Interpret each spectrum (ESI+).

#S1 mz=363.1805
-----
81.0701	208 "C6H9+"
93.0699	192 "C7H9+"
95.0491	176 "C6H7O+"
95.0855	214 "C7H11+"
107.0855	233 "C8H11+"
109.0647	196 "C7H9O+"
119.0855	207 "C9H11+"
121.1011	199 "C9H13+"
123.0804	192 "C8H11O+"
133.1011	207 "C10H13+"
135.0802	193 "C9H11O+"
145.1012	243 "C11H13+"
157.1013	199 "C12H13+"
159.1170	229 "C12H15+"
161.0962	213 "C11H13O+"
171.1169	187 "C13H15+"
173.0962	185 "C12H13O+"
187.1115	195 "C13H15O+"
213.1276	178 "C15H17O+"
229.1222	189 "C15H17O2+"
239.1795	217 "C18H23+"
243.1380	183 "C16H19O2+"
257.1537	300 "C17H21O2+"
271.1689	209 "C18H23O2+ (C2H4O4 lost)"
281.1535	184 "C19H21O2+ (CH6O4 lost)"
281.1899	179
285.1486	231 "C18H21O3+ (C2H6O3 lost)"
299.1644	438 "C19H23O3+ (CH2O2 + H2O lost)"
299.2008	598
303.1599	197 "C18H23O4+ (C2H4O2 lost)"
317.1750	383 "C19H25O4+ (CH2O2 lost)"
327.1587	346 "C20H23O4+ (2 H2O lost)"
327.1961	257
345.1340	191
345.1697	709 "C20H25O5+ (H2O lost)"
363.1788	1000 "C20H27O6+ (precursor)"
-----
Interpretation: The ion is C20H27O6+. It comes off at 6.8 min.

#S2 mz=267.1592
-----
81.0700	262 "C6H9+"
85.0285	240 "C4H5O2+"
93.0698	230 "C7H9+"
95.0491	233 "C6H7O+"
95.0855	267 "C7H11+"
99.0441	234 "C5H7O2+"
105.0698	280 "C8H9+"
107.0855	296 "C8H11+"
109.0648	472 "C7H9O+"
109.1011	245 "C8H13+"
119.0855	407 "C9H11+"
121.1011	305 "C9H13+"
123.0803	537 "C8H11O+"
133.1011	336 "C10H13+"
145.1010	238 "C11H13+"
147.0804	247 "C10H11O+"
147.1166	230 "C11H15+"
149.0961	218 "C10H13O+"
151.0753	412 "C9H11O2+"
157.1011	216 "C12H13+"
161.0960	278 "C11H13O+"
161.1323	253 "C12H17+"
163.1117	267 "C11H15O+"
169.0860	292 "C9H13O3+ (C6H10O lost)"
171.1165	289 "C13H15+ (C2H8O4 lost)"
175.1116	342 "C12H15O+ (C3H8O3 lost)"
189.1273	567 "C13H17O+ (C2H6O3 lost)"
193.0858	506 "C11H13O3+ (C4H10O lost)"
203.1430	289 "C14H19O+ (CH2O2 + H2O lost)"
207.1012	251 "C12H15O3+ (C3H8O lost)"
207.1370	237 "C13H19O2+ (C2H4O2 lost)"
217.1224	372 "C14H17O2+ (CH6O2 lost)"
231.1379	456 "C15H19O2+ (2 H2O lost)"
235.1324	229 "C14H19O3+ (CH4O lost)"
249.1482	1000 "C15H21O3+ (H2O lost)"
267.1589	551 "C15H23O4+ (precursor)"
-----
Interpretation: The ion is C15H23O4+. It comes off at 7.0 min.

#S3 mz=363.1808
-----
81.0700	170 "C6H9+"
83.0493	159 "C5H7O+"
93.0699	175 "C7H9+"
95.0856	223 "C7H11+"
107.0856	258 "C8H11+"
109.0647	231 "C7H9O+"
109.1011	180 "C8H13+"
119.0856	205 "C9H11+"
121.1011	196 "C9H13+"
123.0804	200 "C8H11O+"
133.1011	206 "C10H13+"
135.0804	210 "C9H11O+"
145.1012	185 "C11H13+"
149.0962	164 "C10H13O+"
157.1014	190 "C12H13+"
159.1169	178 "C12H15+"
161.0960	193 "C11H13O+"
163.1115	165 "C11H15O+"
171.1168	174 "C13H15+"
173.0964	164 "C12H13O+"
175.1117	174 "C12H15O+"
177.0908	168 "C11H13O2+"
187.1117	170 "C13H15O+"
201.1269	179 "C14H17O+"
215.1071	163 "C14H15O2+"
257.1533	228 "C17H21O2+"
271.1691	248 "C18H23O2+ (C2H4O4 lost)"
279.1240	625
281.1537	180 "C19H21O2+ (CH6O4 lost)"
285.1487	257 "C18H21O3+ (C2H6O3 lost)"
299.1643	372 "C19H23O3+ (CH2O2 + H2O lost)"
303.1595	208 "C18H23O4+ (C2H4O2 lost)"
317.1750	412 "C19H25O4+ (CH2O2 lost)"
327.1594	262 "C20H23O4+ (2 H2O lost)"
345.1704	655 "C20H25O5+ (H2O lost)"
363.1794	1000 "C20H27O6+ (precursor)"
-----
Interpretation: Likely formula C20H26O6 ([M+H]+, ion C20H27O6+). It comes off at 7.2 min.

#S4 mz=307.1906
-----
81.0700	71 "C6H9+"
93.0699	70 "C7H9+"
95.0856	83 "C7H11+"
99.0441	61 "C5H7O2+"
105.0699	63 "C8H9+"
107.0855	93 "C8H11+"
109.0648	165 "C7H9O+"
109.1012	79 "C8H13+"
111.0804	59 "C7H11O+"
119.0856	93 "C9H11+"
121.1010	83 "C9H13+"
123.0803	166 "C8H11O+"
127.0753	63 "C7H11O2+"
133.1011	71 "C10H13+"
135.0804	106 "C9H11O+"
145.1011	82 "C11H13+"
149.0960	64 "C10H13O+"
151.0754	1000 "C9H11O2+"
159.1169	69 "C12H15+"
171.1169	128 "C13H15+"
173.1323	59 "C13H17+"
187.1117	69 "C13H15O+"
189.1273	287 "C13H17O+"
201.1273	61 "C14H17O+"
205.1222	69 "C13H17O2+"
207.1379	439 "C13H19O2+"
229.1230	62 "C15H17O2+ (C3H10O2 lost)"
231.1378	69 "C15H19O2+ (C3H8O2 lost)"
243.1383	61 "C16H19O2+ (C2H8O2 lost)"
243.1746	112 "C17H23O+ (CH2O2 + H2O lost)"
247.1327	62 "C15H19O3+ (C3H8O lost)"
249.1485	58 "C15H21O3+ (C3H6O lost)"
271.1694	113 "C18H23O2+ (2 H2O lost)"
289.1439	97
289.1801	261 "C18H25O3+ (H2O lost)"
307.1894	397 "C18H27O4+ (precursor)"
-----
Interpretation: The ion is C18H27O4+. It comes off at 7.2 min.

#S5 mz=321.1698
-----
81.0700	111 "C6H9+"
93.0699	112 "C7H9+"
95.0855	135 "C7H11+"
105.0699	111 "C8H9+"
107.0854	165 "C8H11+"
109.0647	134 "C7H9O+"
109.1012	132 "C8H13+"
119.0855	131 "C9H11+"
121.0647	97 "C8H9O+"
121.1012	112 "C9H13+"
123.0804	106 "C8H11O+"
131.0853	100 "C10H11+"
133.1011	111 "C10H13+"
135.0803	112 "C9H11O+"
145.1012	147 "C11H13+"
149.0961	110 "C10H13O+"
151.0752	100 "C9H11O2+"
157.1011	122 "C12H13+"
159.1168	102 "C12H15+"
161.0960	136 "C11H13O+"
163.1116	166 "C11H15O+"
173.0959	104 "C12H13O+"
175.1118	101 "C12H15O+"
187.1119	101 "C13H15O+"
201.1273	99 "C14H17O+"
211.1483	115
215.1430	110 "C15H19O+"
229.1586	313 "C16H21O+ (C2H4O4 lost)"
239.1434	104 "C17H19O+ (CH6O4 lost)"
243.1380	121 "C16H19O2+ (C2H6O3 lost)"
257.1535	1000 "C17H21O2+ (CH2O2 + H2O lost)"
261.1486	135 "C16H21O3+ (C2H4O2 lost)"
275.1641	327 "C17H23O3+ (CH2O2 lost)"
285.1485	321 "C18H21O3+ (2 H2O lost)"
303.1592	627 "C18H23O4+ (H2O lost)"
321.1683	589 "C18H25O5+ (precursor)"
-----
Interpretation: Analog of Burrodin (C=C1C(=O)OC2CC(C)C3C(O)CC(=O)C3(C)CC12); mass difference +56.0262, +C3H4O. Ion C18H25O5+, neutral C18H24O5. The link is tentative. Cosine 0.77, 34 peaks. It comes off at 7.0 min.

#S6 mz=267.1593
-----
81.0701	288 "C6H9+"
93.0700	242 "C7H9+"
95.0491	258 "C6H7O+"
95.0855	227 "C7H11+"
99.0441	503 "C5H7O2+"
105.0698	237 "C8H9+"
107.0856	277 "C8H11+"
109.0648	238 "C7H9O+"
109.1012	364 "C8H13+"
119.0855	300 "C9H11+"
121.1012	228 "C9H13+"
123.0804	246 "C8H11O+"
133.1012	294 "C10H13+"
135.0804	257 "C9H11O+"
145.1011	243 "C11H13+"
147.0805	216 "C10H11O+"
147.1167	242 "C11H15+"
149.0961	208 "C10H13O+"
151.0754	757 "C9H11O2+"
161.0962	258 "C11H13O+"
161.1325	225 "C12H17+"
165.0912	214 "C10H13O2+"
171.1167	232 "C13H15+ (C2H8O4 lost)"
175.1119	196 "C12H15O+ (C3H8O3 lost)"
185.1321	188 "C14H17+ (CH6O4 lost)"
189.1273	644 "C13H17O+ (C2H6O3 lost)"
191.1063	214 "C12H15O2+ (C3H8O2 lost)"
193.0858	549 "C11H13O3+ (C4H10O lost)"
203.1431	312 "C14H19O+ (CH2O2 + H2O lost)"
207.1015	189 "C12H15O3+ (C3H8O lost)"
207.1378	301 "C13H19O2+ (C2H4O2 lost)"
211.0965	182 "C11H15O4+ (C4H8 lost)"
221.1533	324 "C14H21O2+ (CH2O2 lost)"
231.1380	478 "C15H19O2+ (2 H2O lost)"
249.1486	1000 "C15H21O3+ (H2O lost)"
267.1587	853 "C15H23O4+ (precursor)"
-----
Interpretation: The ion is C15H23O4+. It comes off at 6.9 min.

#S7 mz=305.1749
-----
81.0701	163 "C6H9+"
85.0284	150 "C4H5O2+"
93.0699	146 "C7H9+"
95.0854	143 "C7H11+"
101.0596	181 "C5H9O2+"
107.0855	201 "C8H11+"
109.0647	185 "C7H9O+"
111.0803	159 "C7H11O+"
118.0862	147
119.0855	178 "C9H11+"
123.0803	151 "C8H11O+"
133.1010	165 "C10H13+"
135.0802	145 "C9H11O+"
145.1011	207 "C11H13+"
149.0959	141 "C10H13O+"
151.0753	283 "C9H11O2+"
157.1010	151 "C12H13+"
159.1168	166 "C12H15+"
161.0959	156 "C11H13O+"
165.0909	165 "C10H13O2+"
171.1167	199 "C13H15+"
175.1115	139 "C12H15O+"
188.0340	256
189.1273	196 "C13H17O+"
199.1112	177 "C14H15O+"
203.1065	163 "C13H15O2+"
207.1377	234 "C13H19O2+ (C5H6O2 lost)"
245.1160	173
245.1533	203 "C16H21O2+ (C2H4O2 lost)"
247.1328	168 "C15H19O3+ (C3H6O lost)"
259.1332	167 "C16H19O3+ (C2H6O lost)"
259.1692	176 "C17H23O2+ (CH2O2 lost)"
269.1535	152 "C18H21O2+ (2 H2O lost)"
287.1281	316
287.1642	415 "C18H23O3+ (H2O lost)"
305.1746	1000 "C18H25O4+ (precursor)"
-----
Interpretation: The ion is C18H25O4+. It comes off at 7.2 min.

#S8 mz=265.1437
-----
81.0701	185 "C6H9+"
93.0699	195 "C7H9+"
95.0491	193 "C6H7O+"
105.0698	220 "C8H9+"
107.0854	277 "C8H11+"
109.0647	187 "C7H9O+"
119.0855	262 "C9H11+"
121.1011	202 "C9H13+"
123.0804	195 "C8H11O+"
131.0854	257 "C10H11+"
133.1011	220 "C10H13+"
135.0802	218 "C9H11O+"
145.1011	368 "C11H13+"
147.0804	186 "C10H11O+"
149.0961	194 "C10H13O+"
159.0805	219 "C11H11O+"
159.1168	381 "C12H15+"
161.0962	227 "C11H13O+"
163.0753	247 "C10H11O2+"
163.1114	261 "C11H15O+"
173.0961	223 "C12H13O+ (C3H8O3 lost)"
173.1324	285 "C13H17+ (C2H4O4 lost)"
177.0910	214 "C11H13O2+ (C4H8O2 lost)"
177.1273	207 "C12H17O+ (C3H4O3 lost)"
187.1117	357 "C13H15O+ (C2H6O3 lost)"
191.0701	372 "C11H11O3+ (C4H10O lost)"
191.1060	190 "C12H15O2+ (C3H6O2 lost)"
201.1273	331 "C14H17O+ (CH2O2 + H2O lost)"
205.0859	797 "C12H13O3+ (C3H8O lost)"
205.1221	371 "C13H17O2+ (C2H4O2 lost)"
219.1025	279
219.1377	567 "C14H19O2+ (CH2O2 lost)"
229.1223	357 "C15H17O2+ (2 H2O lost)"
247.0964	516
247.1329	933 "C15H19O3+ (H2O lost)"
265.1435	1000 "C15H21O4+ (precursor)"
-----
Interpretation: The ion is C15H21O4+. It comes off at 6.9 min.

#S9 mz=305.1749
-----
81.0701	177 "C6H9+"
93.0699	198 "C7H9+"
95.0856	219 "C7H11+"
105.0700	174 "C8H9+"
107.0855	199 "C8H11+"
109.0649	234 "C7H9O+"
109.1011	191 "C8H13+"
119.0856	186 "C9H11+"
121.1011	204 "C9H13+"
123.0804	162 "C8H11O+"
135.0804	199 "C9H11O+"
145.1011	208 "C11H13+"
149.0962	163 "C10H13O+"
151.0753	178 "C9H11O2+"
157.1012	182 "C12H13+"
159.1169	177 "C12H15+"
161.0962	231 "C11H13O+"
171.1167	206 "C13H15+"
199.1116	203 "C14H15O+"
199.1482	169 "C15H19+"
203.1062	164 "C13H15O2+"
217.1221	204 "C14H17O2+ (C4H8O2 lost)"
227.1073	165 "C15H15O2+ (C3H10O2 lost)"
227.1429	192 "C16H19O+ (C2H6O3 lost)"
230.1174	275
241.1584	168 "C17H21O+ (CH2O2 + H2O lost)"
245.1147	218
245.1526	276 "C16H21O2+ (C2H4O2 lost)"
259.1332	262 "C16H19O3+ (C2H6O lost)"
259.1694	212 "C17H23O2+ (CH2O2 lost)"
263.1644	341 "C16H23O3+ (C2H2O lost)"
269.1537	210 "C18H21O2+ (2 H2O lost)"
273.1224	322
287.1290	313
287.1644	447 "C18H23O3+ (H2O lost)"
305.1751	1000 "C18H25O4+ (precursor)"
-----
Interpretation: The ion is C18H25O4+. It comes off at 6.9 min.

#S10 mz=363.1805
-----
81.0700	210 "C6H9+"
93.0699	239 "C7H9+"
95.0854	226 "C7H11+"
99.0441	176 "C5H7O2+"
105.0697	168 "C8H9+"
107.0855	256 "C8H11+"
109.0648	197 "C7H9O+"
109.1011	168 "C8H13+"
119.0854	223 "C9H11+"
121.1010	200 "C9H13+"
123.0803	253 "C8H11O+"
133.1011	187 "C10H13+"
135.0802	208 "C9H11O+"
145.1010	220 "C11H13+"
149.0961	192 "C10H13O+"
151.0752	159 "C9H11O2+"
157.1011	190 "C12H13+"
159.1168	196 "C12H15+"
161.0957	204 "C11H13O+"
171.1167	189 "C13H15+"
173.0959	210 "C12H13O+"
175.1113	218 "C12H15O+"
187.1117	199 "C13H15O+"
215.1064	185 "C14H15O2+"
257.1536	232 "C17H21O2+"
271.1683	183 "C18H23O2+ (C2H4O4 lost)"
281.1532	169 "C19H21O2+ (CH6O4 lost)"
285.1485	233 "C18H21O3+ (C2H6O3 lost)"
299.1642	355 "C19H23O3+ (CH2O2 + H2O lost)"
303.1598	196 "C18H23O4+ (C2H4O2 lost)"
317.1747	416 "C19H25O4+ (CH2O2 lost)"
327.1589	337 "C20H23O4+ (2 H2O lost)"
327.1973	188
345.1696	747 "C20H25O5+ (H2O lost)"
345.2083	236
363.1790	1000 "C20H27O6+ (precursor)"
-----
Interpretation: The ion is C20H27O6+. It comes off at 7.1 min.

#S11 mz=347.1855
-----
81.0700	148 "C6H9+"
93.0698	153 "C7H9+"
95.0491	145 "C6H7O+"
95.0855	178 "C7H11+"
107.0855	208 "C8H11+"
109.1012	156 "C8H13+"
119.0853	177 "C9H11+"
121.1011	160 "C9H13+"
133.1010	189 "C10H13+"
135.0804	142 "C9H11O+"
145.1011	191 "C11H13+"
149.0961	142 "C10H13O+"
150.0913	454
159.1168	146 "C12H15+"
161.0960	172 "C11H13O+"
171.1168	154 "C13H15+"
173.0961	248 "C12H13O+"
213.1276	162 "C15H17O+"
227.1429	277 "C16H19O+"
241.1222	184 "C16H17O2+"
241.1586	142 "C17H21O+"
245.0807	362 "C14H13O4+"
255.1387	208 "C17H19O2+ (C3H8O3 lost)"
255.1745	204 "C18H23O+ (C2H4O4 lost)"
269.1536	156 "C18H21O2+ (C2H6O3 lost)"
273.1486	191 "C17H21O3+ (C3H6O2 lost)"
283.1348	157
283.1691	366 "C19H23O2+ (CH2O2 + H2O lost)"
287.1293	148
289.0970	175
301.1442	199 "C18H21O4+ (C2H6O lost)"
301.1800	389 "C19H25O3+ (CH2O2 lost)"
311.1640	254 "C20H23O3+ (2 H2O lost)"
329.1384	317
329.1750	558 "C20H25O4+ (H2O lost)"
347.1850	1000 "C20H27O5+ (precursor)"
-----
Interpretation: The ion is C20H27O5+. It comes off at 7.0 min.

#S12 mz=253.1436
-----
81.0700	90 "C6H9+"
93.0698	110 "C7H9+"
95.0854	131 "C7H11+"
105.0698	105 "C8H9+"
107.0854	180 "C8H11+"
109.0284	69 "C6H5O2+"
109.0647	69 "C7H9O+"
109.1011	129 "C8H13+"
119.0854	157 "C9H11+"
121.0647	100 "C8H9O+"
121.1011	89 "C9H13+"
123.0439	1000 "C7H7O2+"
123.0801	90 "C8H11O+"
133.1010	136 "C10H13+"
135.0803	112 "C9H11O+"
137.0595	185 "C8H9O2+"
147.0803	162 "C10H11O+"
147.1167	97 "C11H15+"
149.0960	71 "C10H13O+"
151.0752	481 "C9H11O2+"
161.0960	90 "C11H13O+ (C3H8O3 lost)"
161.1324	315 "C12H17+ (C2H4O4 lost)"
165.0545	562 "C9H9O3+ (C5H12O lost)"
165.0909	73 "C10H13O2+ (C4H8O2 lost)"
171.1167	131 "C13H15+ (CH6O4 lost)"
175.1116	105 "C12H15O+ (C2H6O3 lost)"
189.1272	322 "C13H17O+ (CH2O2 + H2O lost)"
193.0858	84 "C11H13O3+ (C3H8O lost)"
193.1221	442 "C12H17O2+ (C2H4O2 lost)"
199.1116	80 "C14H15O+ (3 H2O lost)"
207.1014	207 "C12H15O3+ (C2H6O lost)"
207.1375	179 "C13H19O2+ (CH2O2 lost)"
217.1222	136 "C14H17O2+ (2 H2O lost)"
235.0978	153
235.1326	456 "C14H19O3+ (H2O lost)"
253.1432	634 "C14H21O4+ (precursor)"
-----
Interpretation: Likely formula C14H20O4 ([M+H]+, ion C14H21O4+). It comes off at 6.9 min.

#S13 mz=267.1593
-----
81.0700	297 "C6H9+"
85.0649	885 "C5H9O+"
93.0699	290 "C7H9+"
95.0491	294 "C6H7O+"
95.0855	356 "C7H11+"
105.0699	348 "C8H9+"
107.0855	417 "C8H11+"
109.0647	314 "C7H9O+"
109.1011	359 "C8H13+"
119.0855	486 "C9H11+"
121.1011	311 "C9H13+"
123.0804	456 "C8H11O+"
133.1010	428 "C10H13+"
135.0803	258 "C9H11O+"
145.1010	310 "C11H13+"
147.0804	301 "C10H11O+"
147.1167	456 "C11H15+"
151.0754	280 "C9H11O2+"
161.0961	368 "C11H13O+"
161.1326	382 "C12H17+"
163.1118	275 "C11H15O+"
165.0908	247 "C10H13O2+"
171.1167	383 "C13H15+ (C2H8O4 lost)"
175.1116	262 "C12H15O+ (C3H8O3 lost)"
189.0909	365 "C12H13O2+ (C3H10O2 lost)"
189.1272	581 "C13H17O+ (C2H6O3 lost)"
193.0856	420 "C11H13O3+ (C4H10O lost)"
203.1429	318 "C14H19O+ (CH2O2 + H2O lost)"
207.1003	297
207.1378	427 "C13H19O2+ (C2H4O2 lost)"
217.1222	319 "C14H17O2+ (CH6O2 lost)"
221.1171	247 "C13H17O3+ (C2H6O lost)"
221.1534	388 "C14H21O2+ (CH2O2 lost)"
231.1380	470 "C15H19O2+ (2 H2O lost)"
249.1480	960 "C15H21O3+ (H2O lost)"
267.1582	1000 "C15H23O4+ (precursor)"
-----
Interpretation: The ion is C15H23O4+. It comes off at 7.2 min.

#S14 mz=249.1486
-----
81.0700	90 "C6H9+"
93.0699	120 "C7H9+"
95.0490	109 "C6H7O+"
95.0855	106 "C7H11+"
105.0698	169 "C8H9+"
107.0855	144 "C8H11+"
109.0648	97 "C7H9O+"
119.0855	208 "C9H11+"
123.0803	114 "C8H11O+"
125.0791	94
133.0648	104 "C9H9O+"
133.1011	160 "C10H13+"
143.0854	116 "C11H11+"
145.1011	155 "C11H13+"
147.0804	147 "C10H11O+"
147.1167	114 "C11H15+"
149.0960	136 "C10H13O+"
151.0754	101 "C9H11O2+ (C6H10O lost)"
157.1012	168 "C12H13+ (C3H8O3 lost)"
159.1166	103 "C12H15+ (C3H6O3 lost)"
161.0961	184 "C11H13O+ (C4H8O2 lost)"
161.1324	233 "C12H17+ (C3H4O3 lost)"
171.1167	119 "C13H15+ (C2H6O3 lost)"
173.0961	109 "C12H13O+ (C3H8O2 lost)"
175.0752	134 "C11H11O2+ (C4H10O lost)"
175.1117	174 "C12H15O+ (C3H6O2 lost)"
185.1322	172 "C14H17+ (CH2O2 + H2O lost)"
189.0908	168 "C12H13O2+ (C3H8O lost)"
189.1272	232 "C13H17O+ (C2H4O2 lost)"
193.0858	288 "C11H13O3+ (C4H8 lost)"
203.1060	188 "C13H15O2+ (C2H6O lost)"
203.1429	316 "C14H19O+ (CH2O2 lost)"
213.1271	207 "C15H17O+ (2 H2O lost)"
231.1018	197
231.1378	485 "C15H19O2+ (H2O lost)"
249.1485	1000 "C15H21O3+ (precursor)"
-----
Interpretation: The ion is C15H21O3+. It comes off at 7.1 min.

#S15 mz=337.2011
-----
81.0700	57 "C6H9+"
85.0649	65 "C5H9O+"
93.0699	59 "C7H9+"
95.0855	64 "C7H11+"
97.0284	354 "C5H5O2+"
105.0699	54 "C8H9+"
107.0855	75 "C8H11+"
109.0647	59 "C7H9O+"
109.1012	61 "C8H13+"
119.0855	63 "C9H11+"
121.1011	65 "C9H13+"
123.0803	81 "C8H11O+"
125.0961	88 "C8H13O+"
129.0546	76 "C6H9O3+"
133.1011	72 "C10H13+"
135.0801	53 "C9H11O+"
145.1011	52 "C11H13+"
149.0961	55 "C10H13O+"
151.0754	356 "C9H11O2+"
159.1169	58 "C12H15+"
161.0960	71 "C11H13O+"
173.1325	52 "C13H17+"
175.1115	94 "C12H15O+"
179.0704	55 "C10H11O3+"
189.1274	143 "C13H17O+"
191.1431	68 "C13H19O+"
207.1378	175 "C13H19O2+"
213.1275	54
217.1225	73 "C14H17O2+"
235.1329	1000 "C14H19O3+"
273.1486	52 "C17H21O3+ (C2H8O2 lost)"
291.1592	51 "C17H23O4+ (C2H6O lost)"
305.1748	115 "C18H25O4+ (CH4O lost)"
319.1534	78
319.1902	93 "C19H27O4+ (H2O lost)"
337.2005	994 "C19H29O5+ (precursor)"
-----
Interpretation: The ion is C19H29O5+. It comes off at 7.1 min.

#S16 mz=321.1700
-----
81.0700	205 "C6H9+"
85.0649	214 "C5H9O+"
93.0699	238 "C7H9+"
95.0855	285 "C7H11+"
105.0699	197 "C8H9+"
107.0855	317 "C8H11+"
109.0648	234 "C7H9O+"
109.1012	241 "C8H13+"
111.0804	216 "C7H11O+"
119.0856	228 "C9H11+"
121.1012	241 "C9H13+"
123.0803	214 "C8H11O+"
133.1011	218 "C10H13+"
135.0803	247 "C9H11O+"
145.1011	238 "C11H13+"
147.0802	190 "C10H11O+"
147.1166	188 "C11H15+"
151.0753	198 "C9H11O2+"
159.0804	229 "C11H11O+"
159.1168	205 "C12H15+"
161.0960	219 "C11H13O+"
171.1167	192 "C13H15+"
173.1322	196 "C13H17+"
187.1117	186 "C13H15O+"
215.1429	205 "C15H19O+"
243.1382	236 "C16H19O2+ (C2H6O3 lost)"
247.1688	211 "C16H23O2+ (C2H2O3 lost)"
257.1536	303 "C17H21O2+ (CH2O2 + H2O lost)"
261.1120	234 "C15H17O4+ (C3H8O lost)"
261.1487	263 "C16H21O3+ (C2H4O2 lost)"
275.1642	285 "C17H23O3+ (CH2O2 lost)"
285.1487	237 "C18H21O3+ (2 H2O lost)"
303.1230	208
303.1590	607 "C18H23O4+ (H2O lost)"
303.1954	230
321.1680	1000 "C18H25O5+ (precursor)"
-----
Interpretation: Likely formula C18H24O5 ([M+H]+, ion C18H25O5+). It comes off at 7.2 min.

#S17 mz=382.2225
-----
93.0697	164 "C7H9+"
95.0855	202 "C7H11+"
101.0595	171 "C5H9O2+"
107.0854	215 "C8H11+"
109.0647	177 "C7H9O+"
109.1012	189 "C8H13+"
111.0803	244 "C7H11O+"
121.1011	196 "C9H13+"
123.0803	266 "C8H11O+"
133.1008	201 "C10H13+"
149.0960	197 "C10H13O+"
151.0752	178 "C9H11O2+"
159.1166	171 "C12H15+"
161.0959	177 "C11H13O+"
165.0911	200 "C10H13O2+"
171.1166	166 "C13H15+"
217.1223	265 "C14H17O2+"
245.1165	165
245.1538	182 "C16H21O2+"
259.1330	202
273.1486	219 "C17H21O3+"
283.1690	295 "C19H23O2+ (CH9NO4 lost)"
287.1277	203 "C17H19O4+ (C3H13NO2 lost)"
287.1638	210 "C18H23O3+ (C2H9NO3 lost)"
301.1432	264 "C18H21O4+ (C2H11NO2 lost)"
301.1798	486 "C19H25O3+ (CH7NO3 lost)"
305.1384	213 "C17H21O5+ (C3H11NO lost)"
319.1541	412 "C18H23O5+ (C2H9NO lost)"
319.1903	340 "C19H27O4+ (CH5NO2 lost)"
329.1379	234
329.1746	583 "C20H25O4+ (2 H2O + NH3 lost)"
347.1481	656
347.1856	1000 "C20H27O5+ (H2O + NH3 lost)"
364.1845	168
365.1587	608
365.1965	522 "C20H29O6+ (NH3 lost)"
-----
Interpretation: Likely formula C20H28O6 ([M+NH4]+, ion C20H32NO6+). It comes off at 7.1 min.

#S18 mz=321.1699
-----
81.0700	187 "C6H9+"
93.0699	158 "C7H9+"
95.0491	134 "C6H7O+"
95.0855	180 "C7H11+"
105.0699	147 "C8H9+"
107.0855	228 "C8H11+"
109.0647	205 "C7H9O+"
109.1011	212 "C8H13+"
111.0803	134 "C7H11O+"
119.0855	193 "C9H11+"
121.1011	208 "C9H13+"
123.0804	171 "C8H11O+"
131.0854	147 "C10H11+"
133.1011	159 "C10H13+"
135.0805	170 "C9H11O+"
145.1011	180 "C11H13+"
147.0804	143 "C10H11O+"
149.0960	144 "C10H13O+"
159.0803	136 "C11H11O+"
159.1167	199 "C12H15+"
161.0960	178 "C11H13O+"
163.1115	132 "C11H15O+"
173.0958	136 "C12H13O+"
175.1116	131 "C12H15O+"
187.1116	152 "C13H15O+"
215.1427	152 "C15H19O+"
229.1222	157 "C15H17O2+ (C3H8O3 lost)"
243.1379	178 "C16H19O2+ (C2H6O3 lost)"
247.1326	156 "C15H19O3+ (C3H6O2 lost)"
257.1540	263 "C17H21O2+ (CH2O2 + H2O lost)"
261.1483	224 "C16H21O3+ (C2H4O2 lost)"
275.1642	248 "C17H23O3+ (CH2O2 lost)"
285.1486	252 "C18H21O3+ (2 H2O lost)"
303.1588	619 "C18H23O4+ (H2O lost)"
303.1954	168
321.1685	1000 "C18H25O5+ (precursor)"
-----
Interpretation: Likely formula C18H24O5 ([M+H]+, ion C18H25O5+). It comes off at 7.1 min.

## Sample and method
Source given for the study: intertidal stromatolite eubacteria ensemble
MS platform: Q Exactive
Sample metadata: material: pool water (dissolved organic matter); site: S2; setting: stromatolite barrage pool; method: C18 reverse phase, positive ESI, Q Exactive
Data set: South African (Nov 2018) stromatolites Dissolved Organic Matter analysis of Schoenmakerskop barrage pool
